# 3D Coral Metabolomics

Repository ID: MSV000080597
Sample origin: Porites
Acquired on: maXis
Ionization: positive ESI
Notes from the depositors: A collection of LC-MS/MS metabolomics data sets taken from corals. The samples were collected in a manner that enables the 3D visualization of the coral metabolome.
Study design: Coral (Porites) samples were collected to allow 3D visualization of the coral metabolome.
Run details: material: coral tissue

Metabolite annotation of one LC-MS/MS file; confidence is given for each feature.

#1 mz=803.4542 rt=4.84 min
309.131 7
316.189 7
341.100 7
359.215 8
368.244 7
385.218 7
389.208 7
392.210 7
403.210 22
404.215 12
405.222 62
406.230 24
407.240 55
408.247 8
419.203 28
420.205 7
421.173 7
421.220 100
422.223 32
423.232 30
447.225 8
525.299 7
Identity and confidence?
Composition C42H68NaO13+; not identified further. Class: Macrolides and analogues.
Annotated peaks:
  m/z 421.173 C18H29O11+
  m/z 447.225 C21H35O10+

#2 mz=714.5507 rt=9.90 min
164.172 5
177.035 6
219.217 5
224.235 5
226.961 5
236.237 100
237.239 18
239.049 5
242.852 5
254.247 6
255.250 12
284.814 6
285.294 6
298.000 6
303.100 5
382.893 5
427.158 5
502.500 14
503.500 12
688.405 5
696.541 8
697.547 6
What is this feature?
Composition C40H76NO9+; not identified further. Class: Sphingolipids.
Annotated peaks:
  m/z 236.237 C16H30N+
  m/z 254.247 C16H32NO+
  m/z 502.500 C34H64NO+
  m/z 696.541 C40H74NO8+ (loss of H2O)
